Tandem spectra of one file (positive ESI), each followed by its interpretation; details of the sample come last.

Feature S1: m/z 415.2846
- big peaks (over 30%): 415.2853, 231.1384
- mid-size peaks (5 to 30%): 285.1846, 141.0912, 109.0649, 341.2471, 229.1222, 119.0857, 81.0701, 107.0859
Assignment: Composition C26H39O4+; not identified further. Confidence 1.00. RT = 659 s

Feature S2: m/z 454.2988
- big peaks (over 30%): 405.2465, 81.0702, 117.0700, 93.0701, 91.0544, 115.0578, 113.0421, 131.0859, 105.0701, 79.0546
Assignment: Best ion formula, uncertain: C25H44NO4S+. Confidence 0.80. RT = 660 s

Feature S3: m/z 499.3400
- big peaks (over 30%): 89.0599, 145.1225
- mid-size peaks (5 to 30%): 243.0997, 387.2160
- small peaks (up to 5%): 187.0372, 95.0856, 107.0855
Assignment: C24H52O8P+; most likely C24H51O8P as [M+H]+. No structure assigned. Confidence 0.92. RT = 655 s

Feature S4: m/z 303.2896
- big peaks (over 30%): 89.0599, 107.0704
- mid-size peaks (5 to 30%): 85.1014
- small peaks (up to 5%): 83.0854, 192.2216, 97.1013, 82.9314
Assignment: Composition C18H39O3+; not identified further. Confidence 1.00. RT = 675 s

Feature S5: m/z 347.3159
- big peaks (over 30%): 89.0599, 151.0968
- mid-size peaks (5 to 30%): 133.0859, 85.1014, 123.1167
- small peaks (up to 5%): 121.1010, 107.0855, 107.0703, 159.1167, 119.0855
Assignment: Composition C20H43O4+; not identified further. Confidence 1.00. RT = 670 s

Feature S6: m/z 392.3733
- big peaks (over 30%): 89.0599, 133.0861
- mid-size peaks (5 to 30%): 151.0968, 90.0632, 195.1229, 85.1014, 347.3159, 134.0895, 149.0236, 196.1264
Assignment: C22H50NO4+; most likely C22H46O4 as [M+NH4]+. No structure assigned. Confidence 0.98. RT = 673 s.
Ranked candidates for C22H46O4 [M+NH4]+: 2-[2-(2-hexadecoxyethoxy)ethoxy]ethanol, CCCCCCCCCCCCCCCCOCCOCCOCCO, p=50% | none of these, p=50%

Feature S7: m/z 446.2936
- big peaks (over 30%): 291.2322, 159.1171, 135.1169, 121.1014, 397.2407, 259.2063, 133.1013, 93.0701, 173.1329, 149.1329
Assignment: Composition C23H44NO5S+; not identified further. This ion alone may not settle the call. Confidence 0.93. RT = 657 s

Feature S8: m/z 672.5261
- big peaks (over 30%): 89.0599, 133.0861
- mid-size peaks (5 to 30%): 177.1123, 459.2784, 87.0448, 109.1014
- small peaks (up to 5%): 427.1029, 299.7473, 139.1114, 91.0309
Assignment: C34H74NO11+; most likely C34H70O11 as [M+NH4]+. No structure assigned. Confidence 0.90. RT = 664 s.
Ranked candidates for C34H70O11 [M+NH4]+: CCCCCCCCCCCCCCOCCOCCOCCOCCOCCOCCOCCOCCOCCOCCO, p=28% | CCCCCCCCCCCCC(C)OCCOCCOCCOCCOCCOCCOCCOCCOCCOCCO (in silico), p=5% | none of these, p=67%

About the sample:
Source given for the study: Ocean Environmental Samples
Acquired on: Q Exactive
Method: Q Exactive
Title: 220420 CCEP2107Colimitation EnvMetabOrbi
Keywords: Ocean
